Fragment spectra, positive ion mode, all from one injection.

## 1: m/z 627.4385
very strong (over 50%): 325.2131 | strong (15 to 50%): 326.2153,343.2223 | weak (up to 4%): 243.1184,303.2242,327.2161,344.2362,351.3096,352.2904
The ion is C40H60NaO4+. (p = 0.98). Retention 466 s.
Peaks:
- 325.2131 C20H30NaO2+

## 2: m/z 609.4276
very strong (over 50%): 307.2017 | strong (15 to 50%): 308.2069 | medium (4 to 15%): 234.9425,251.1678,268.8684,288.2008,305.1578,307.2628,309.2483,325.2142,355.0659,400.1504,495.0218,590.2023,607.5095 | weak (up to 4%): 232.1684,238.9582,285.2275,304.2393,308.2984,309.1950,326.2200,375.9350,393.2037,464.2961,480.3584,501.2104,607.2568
The ion is C40H58NaO3+. This ion alone may not settle the call. (p = 0.94). Retention 468 s.
Peaks:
- 307.2017 C20H28NaO+
- 307.2628 C20H35O2+
- 325.2142 C20H30NaO2+

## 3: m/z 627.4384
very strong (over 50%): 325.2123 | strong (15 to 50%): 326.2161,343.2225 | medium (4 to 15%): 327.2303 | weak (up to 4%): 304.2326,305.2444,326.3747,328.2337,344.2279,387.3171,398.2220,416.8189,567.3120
The ion is C40H60NaO4+. (p = 0.98). Retention 471 s.
Peaks:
- 325.2123 C20H30NaO2+
- 343.2225 C20H32NaO3+

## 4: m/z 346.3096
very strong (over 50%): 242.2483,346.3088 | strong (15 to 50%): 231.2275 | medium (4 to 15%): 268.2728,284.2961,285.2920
The ion is C23H40NO+. (p = 0.90). Retention 514 s.
Chance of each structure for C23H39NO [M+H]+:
- N-(2-phenylethyl)pentadecanamide, CCCCCCCCCCCCCCC(=O)NCCc1ccccc1 0.07
- none of these 0.93
Peaks:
- 242.2483 C15H32NO+
- 346.3088 C23H40NO+ precursor

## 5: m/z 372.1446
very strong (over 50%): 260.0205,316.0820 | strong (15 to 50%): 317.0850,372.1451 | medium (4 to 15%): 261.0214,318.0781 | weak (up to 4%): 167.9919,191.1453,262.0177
Likely formula C21H25NOS2 ([M+H]+, ion C21H26NOS2+). (p = 0.93). Retention 514 s.
Chance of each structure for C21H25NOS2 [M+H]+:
- CC(C)(C)c1cc(Sc2nc3ccccc3s2)cc(C(C)(C)C)c1O (in silico) 0.19
- CC(C)(C)c1cc(Sc2nc3ccccc3s2)c(O)c(C(C)(C)C)c1 (in silico) 0.04
- none of these 0.77
Peaks:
- 260.0205 C13H10NOS2+
- 316.0820 C17H18NOS2+ (loss of C4H8)
- 372.1451 C21H26NOS2+ precursor

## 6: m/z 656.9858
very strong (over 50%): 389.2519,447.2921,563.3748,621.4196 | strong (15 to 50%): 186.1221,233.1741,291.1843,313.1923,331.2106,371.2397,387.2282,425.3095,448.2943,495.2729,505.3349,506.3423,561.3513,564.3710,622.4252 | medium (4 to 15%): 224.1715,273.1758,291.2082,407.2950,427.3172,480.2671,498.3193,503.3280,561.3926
No confident match or formula. Retention 531 s.

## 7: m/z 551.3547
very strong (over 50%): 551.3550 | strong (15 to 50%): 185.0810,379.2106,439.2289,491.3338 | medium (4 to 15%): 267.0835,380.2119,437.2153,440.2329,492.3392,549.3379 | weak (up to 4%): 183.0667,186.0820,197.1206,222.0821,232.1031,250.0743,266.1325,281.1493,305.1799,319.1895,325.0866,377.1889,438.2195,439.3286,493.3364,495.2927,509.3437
Likely formula C29H52O8 ([M+Na]+, ion C29H52NaO8+). (p = 0.97). Retention 539 s.
Peaks:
- 185.0810 C9H13O4+
- 267.0835 C11H16NaO6+
- 437.2153 C21H34NaO8+
- 439.2289 C21H36NaO8+
- 491.3338 C27H48NaO6+ (loss of C2H4O2)
- 495.2927 C25H44NaO8+ (loss of C4H8)
- 509.3437 C27H50NaO7+ (loss of C2H2O)
- 551.3550 C29H52NaO8+ precursor

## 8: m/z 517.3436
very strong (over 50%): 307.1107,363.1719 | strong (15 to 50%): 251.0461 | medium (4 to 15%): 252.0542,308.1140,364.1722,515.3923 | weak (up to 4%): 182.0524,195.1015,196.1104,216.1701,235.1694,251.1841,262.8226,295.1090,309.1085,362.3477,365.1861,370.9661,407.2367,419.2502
Likely formula C31H49O4P ([M+H]+, ion C31H50O4P+). (p = 0.91). Retention 590 s.
Chance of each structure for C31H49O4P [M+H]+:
- CC(C)OP(=O)(Oc1ccc(C(C)(C)C)cc1C(C)(C)C)Oc1ccc(C(C)(C)C)cc1C(C)(C)C (in silico) 0.14
- CCCOP(=O)(Oc1ccc(C(C)(C)C)cc1C(C)(C)C)Oc1ccc(C(C)(C)C)cc1C(C)(C)C (in silico) 0.06
- none of these 0.80
Peaks:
- 251.0461 C12H12O4P+
- 252.0542 C12H13O4P+•
- 363.1719 C20H28O4P+

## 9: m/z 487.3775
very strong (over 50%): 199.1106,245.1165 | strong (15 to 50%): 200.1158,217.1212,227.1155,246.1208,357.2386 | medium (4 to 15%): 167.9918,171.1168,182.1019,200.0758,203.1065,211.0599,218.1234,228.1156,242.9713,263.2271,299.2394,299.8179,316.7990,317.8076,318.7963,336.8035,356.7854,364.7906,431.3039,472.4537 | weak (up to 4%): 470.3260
The ion is C31H51O4+. (p = 0.96). Retention 598 s.
Peaks:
- 171.1168 C13H15+
- 199.1106 C14H15O+
- 203.1065 C13H15O2+
- 217.1212 C14H17O2+
- 245.1165 C15H17O3+

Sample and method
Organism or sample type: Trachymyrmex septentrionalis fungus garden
Mass spectrometer: maXis
Method: C18 reversed phase, ESI, maXis Q-TOF
Material: fungus garden
Extract: dichloromethane/methanol
Title: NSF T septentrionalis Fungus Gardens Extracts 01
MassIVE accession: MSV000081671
